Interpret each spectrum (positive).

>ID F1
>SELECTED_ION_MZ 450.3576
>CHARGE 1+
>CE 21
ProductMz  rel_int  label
60.0807  100  C3H10N+
149.0231  4  C8H5O3+
391.2845  5  C24H39O4+ (loss of C3H9N)
450.3568  13  C27H48NO4+ precursor
$$$$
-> The ion is C27H48NO4+. tR 11.2 min.

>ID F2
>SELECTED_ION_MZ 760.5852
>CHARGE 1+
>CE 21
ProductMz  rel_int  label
129.8534  4
132.9404  4
149.0449  11  C5H9O5+
158.9640  7
184.0733  100  C5H15NO4P+
225.0427  5
258.8955  4
281.0513  7
299.0622  13
300.0624  6
301.0605  7
331.1359  4
355.0716  9
356.0692  5
359.0287  4
361.0259  6
403.3145  4
415.0398  5
417.0363  7
421.3434  4
431.0876  5
496.7174  4
505.1046  6
760.5851  78  C42H83NO8P+ precursor
$$$$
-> Ion C42H83NO8P+, likely [M+H]+ of C42H82NO8P; structure open. tR 11.1 min.

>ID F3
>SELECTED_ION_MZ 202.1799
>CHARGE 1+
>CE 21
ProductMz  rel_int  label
86.8873  9
112.1122  23  C7H14N+ (loss of C4H10O2)
147.9226  9
170.1540  100  C10H20NO+ (loss of CH4O)
184.1698  91  C11H22NO+ (loss of H2O)
196.8034  9
200.0627  11
202.1802  75  C11H24NO2+ precursor
$$$$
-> The ion is C11H24NO2+. tR 11.3 min.

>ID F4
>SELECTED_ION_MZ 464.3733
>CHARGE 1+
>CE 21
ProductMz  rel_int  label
57.0699  2
74.0964  100  C4H12N+
464.3730  10  C28H50NO4+ precursor
$$$$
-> Best ion formula, uncertain: C28H50NO4+. tR 11.3 min.

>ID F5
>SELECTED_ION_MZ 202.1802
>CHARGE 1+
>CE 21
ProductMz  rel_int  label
46.0018  10
46.9522  8
65.9842  8
112.1122  35  C7H14N+ (loss of C4H10O2)
123.8824  8
170.1540  100  C10H20NO+ (loss of CH4O)
184.1699  85  C11H22NO+ (loss of H2O)
200.0627  14
202.1799  53  C11H24NO2+ precursor
$$$$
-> Ion C11H24NO2+, likely [M+H]+ of C11H23NO2; structure open. tR 11.0 min.
Possible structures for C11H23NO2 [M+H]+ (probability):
11% 11-aminoundecanoicacid, NCCCCCCCCCCC(=O)O
89% something else

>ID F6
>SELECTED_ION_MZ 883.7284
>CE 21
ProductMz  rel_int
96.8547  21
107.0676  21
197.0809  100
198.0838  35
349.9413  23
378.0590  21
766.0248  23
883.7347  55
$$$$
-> Unassigned. tR 11.3 min.

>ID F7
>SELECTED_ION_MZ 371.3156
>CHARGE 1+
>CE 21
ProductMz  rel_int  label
71.0855  17  C5H11+
73.0467  15
100.9496  12
101.0598  20  C5H9O2+
104.9325  11
111.0442  19  C6H7O2+
129.0545  100  C6H9O3+
147.0654  50  C6H11O4+
174.1815  11
259.1909  20  C14H27O4+
355.0700  27
371.3158  34  C22H43O4+ precursor
$$$$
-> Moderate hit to Di(2-ethylhexyl) adipate, CCCCC(CC)COC(=O)CCCCC(=O)OCC(CC)CCCC; C22H42O4 as [M+H]+. The formula is firmer than the structure. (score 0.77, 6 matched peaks). tR 11.1 min.

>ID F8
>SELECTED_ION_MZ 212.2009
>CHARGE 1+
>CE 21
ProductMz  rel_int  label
70.0651  2  C4H8N+
72.0808  4  C4H10N+
86.0964  3  C5H12N+
100.1122  1  C6H14N+
112.1121  5  C7H14N+
123.1174  1  C9H15+ (loss of C4H11NO)
140.1433  10  C9H18N+ (loss of C4H8O)
145.1470  1
152.1433  6  C10H18N+ (loss of C3H8O)
154.1592  1  C10H20N+ (loss of C3H6O)
170.1539  2  C10H20NO+ (loss of C3H6)
212.2008  100  C13H26NO+ precursor
$$$$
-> The ion is C13H26NO+. tR 11.2 min.

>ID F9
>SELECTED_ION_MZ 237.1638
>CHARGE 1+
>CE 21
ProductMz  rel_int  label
52.9391  1
95.0858  1
107.0856  2  C8H11+
131.0854  37  C10H11+
168.1377  2
221.9247  1
222.1403  2
237.1636  100  C18H21+ precursor
$$$$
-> The ion is C18H21+. tR 11.0 min.

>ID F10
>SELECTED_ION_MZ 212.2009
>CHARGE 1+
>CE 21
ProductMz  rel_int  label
58.0650  2  C3H8N+
66.9986  1
72.0808  3  C4H10N+
78.0761  1
82.0635  1
86.0965  3  C5H12N+
100.1122  1  C6H14N+
112.1120  4  C7H14N+
140.1432  14  C9H18N+ (loss of C4H8O)
152.1435  6  C10H18N+ (loss of C3H8O)
154.1590  2  C10H20N+ (loss of C3H6O)
168.8630  1
170.1539  2  C10H20NO+ (loss of C3H6)
212.2009  100  C13H26NO+ precursor
$$$$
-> The ion is C13H26NO+. tR 10.9 min.

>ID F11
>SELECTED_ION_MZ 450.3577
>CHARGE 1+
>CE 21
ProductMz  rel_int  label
60.0808  100  C3H10N+
149.0235  4  C8H5O3+
391.2841  7  C24H39O4+ (loss of C3H9N)
450.3572  13  C27H48NO4+ precursor
$$$$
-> The ion is C27H48NO4+. tR 11.0 min.

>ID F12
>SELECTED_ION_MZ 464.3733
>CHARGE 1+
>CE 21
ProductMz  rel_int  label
74.0964  100  C4H12N+
203.0855  5
464.3730  7  C28H50NO4+ precursor
$$$$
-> Best ion formula, uncertain: C28H50NO4+. tR 11.0 min.

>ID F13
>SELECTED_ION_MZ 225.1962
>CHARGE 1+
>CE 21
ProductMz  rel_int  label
86.0967  1  C5H12N+
88.1120  1  C5H14N+
100.1121  6  C6H14N+
102.1276  5  C6H16N+
225.1961  100  C13H25N2O+ precursor
$$$$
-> Dicyclohexylurea, O=C(NC1CCCCC1)NC1CCCCC1; C13H24N2O, [M+H]+. No standard was run. Class: Organic carbonic acids and derivatives. tR 11.3 min.
Possible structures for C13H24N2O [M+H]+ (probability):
92% Dicyclohexylurea, O=C(NC1CCCCC1)NC1CCCCC1
8% something else

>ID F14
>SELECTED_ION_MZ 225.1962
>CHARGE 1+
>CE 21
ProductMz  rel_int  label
79.9718  1
88.1122  1  C5H14N+
100.1120  6  C6H14N+
102.1277  4  C6H16N+
132.0497  1
143.1182  1  C7H15N2O+ (loss of C6H10)
154.1593  1  C10H20N+ (loss of C3H5NO)
225.1961  100  C13H25N2O+ precursor
$$$$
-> Dicyclohexylurea, O=C(NC1CCCCC1)NC1CCCCC1; C13H24N2O, [M+H]+. No standard was run. Class: Organic carbonic acids and derivatives. tR 11.0 min.
Possible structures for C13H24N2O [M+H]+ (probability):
92% Dicyclohexylurea, O=C(NC1CCCCC1)NC1CCCCC1
8% something else

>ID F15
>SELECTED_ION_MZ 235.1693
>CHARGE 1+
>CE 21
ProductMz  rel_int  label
120.8943  1
169.0714  1
179.1069  2  C11H15O2+ (loss of C4H8)
235.1691  100  C15H23O2+ precursor
$$$$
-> The ion is C15H23O2+. tR 11.0 min.

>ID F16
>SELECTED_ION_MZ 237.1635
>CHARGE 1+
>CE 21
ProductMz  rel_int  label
53.0205  1
78.0732  2
99.0463  1
131.0855  41  C10H11+
146.8319  2
162.9326  1
182.8737  1
222.1403  4  C17H18+•
237.1636  100  C18H21+ precursor
$$$$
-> The ion is C18H21+. tR 11.3 min.

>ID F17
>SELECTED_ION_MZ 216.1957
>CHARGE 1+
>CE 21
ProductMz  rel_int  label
62.0349  10
126.1276  21  C8H16N+ (loss of C4H10O2)
159.9121  10
184.1697  100  C11H22NO+ (loss of CH4O)
198.1852  52  C12H24NO+ (loss of H2O)
216.1956  80  C12H26NO2+ precursor
$$$$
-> Ion C12H26NO2+, likely [M+H]+ of C12H25NO2; structure open. tR 11.1 min.

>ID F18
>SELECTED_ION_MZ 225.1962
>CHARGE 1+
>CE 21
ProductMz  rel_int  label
88.1120  1  C5H14N+
100.1121  6  C6H14N+
102.1277  5  C6H16N+
201.9855  1
201.9969  1
225.1961  100  C13H25N2O+ precursor
$$$$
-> Dicyclohexylurea, O=C(NC1CCCCC1)NC1CCCCC1; C13H24N2O, [M+H]+. No standard was run. Class: Organic carbonic acids and derivatives. tR 11.2 min.
Possible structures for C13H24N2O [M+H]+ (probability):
92% Dicyclohexylurea, O=C(NC1CCCCC1)NC1CCCCC1
8% something else

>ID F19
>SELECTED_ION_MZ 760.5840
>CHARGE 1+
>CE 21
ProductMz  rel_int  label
80.9479  3
90.0917  3
133.0862  4
149.0447  5  C5H9O5+
150.0464  3
158.9642  4
184.0734  100  C5H15NO4P+
220.0371  3
221.0855  3
221.9880  3
239.0955  4
245.2763  3
281.0514  6
283.0480  4
299.0620  12
300.0637  4
301.0603  6
333.6951  3
356.0708  3
357.0701  5
361.0280  5
417.0335  6
430.0912  3
431.0846  6
432.0965  3
503.1070  4
505.1080  7
760.5831  78  C42H83NO8P+ precursor
$$$$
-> Ion C42H83NO8P+, likely [M+H]+ of C42H82NO8P; structure open. Class: Glycerophospholipids. tR 11.0 min.

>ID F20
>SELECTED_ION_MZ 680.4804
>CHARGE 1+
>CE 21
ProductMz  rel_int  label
88.1121  100
133.0865  44
451.8436  43
484.9256  44
663.4523  81  C42H64O4P+ (loss of NH3)
$$$$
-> The ion is C42H67NO4P+. Another ion of the same compound would help confirm this. tR 11.2 min.

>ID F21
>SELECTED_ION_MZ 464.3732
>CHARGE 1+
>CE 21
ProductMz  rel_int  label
74.0964  100  C4H12N+
464.3734  8  C28H50NO4+ precursor
$$$$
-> Best ion formula, uncertain: C28H50NO4+. tR 11.1 min.

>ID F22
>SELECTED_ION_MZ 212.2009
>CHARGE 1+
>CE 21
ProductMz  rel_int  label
70.0651  4  C4H8N+
72.0808  4  C4H10N+
76.0589  1
86.0964  3  C5H12N+
100.1120  2  C6H14N+
112.1119  3  C7H14N+
140.1432  11  C9H18N+ (loss of C4H8O)
152.1429  5  C10H18N+ (loss of C3H8O)
154.1224  1  C9H16NO+ (loss of C4H10)
154.1593  2  C10H20N+ (loss of C3H6O)
170.1538  2  C10H20NO+ (loss of C3H6)
212.2008  100  C13H26NO+ precursor
$$$$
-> The ion is C13H26NO+. tR 11.1 min.

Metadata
Organism or sample type: Homo sapiens; human cytomegalovirus
Instrument: Thermo Orbitrap Exploris 240
Study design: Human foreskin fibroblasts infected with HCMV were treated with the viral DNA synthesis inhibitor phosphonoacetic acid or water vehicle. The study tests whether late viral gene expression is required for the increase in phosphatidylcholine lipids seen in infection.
Method: positive mode, reversed phase C18
Time: 72 hours post infection
Strain: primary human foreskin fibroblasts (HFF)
Dose: 100 ug/mL
Treatment: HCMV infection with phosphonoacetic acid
Material: cultured primary fibroblast cells
Study: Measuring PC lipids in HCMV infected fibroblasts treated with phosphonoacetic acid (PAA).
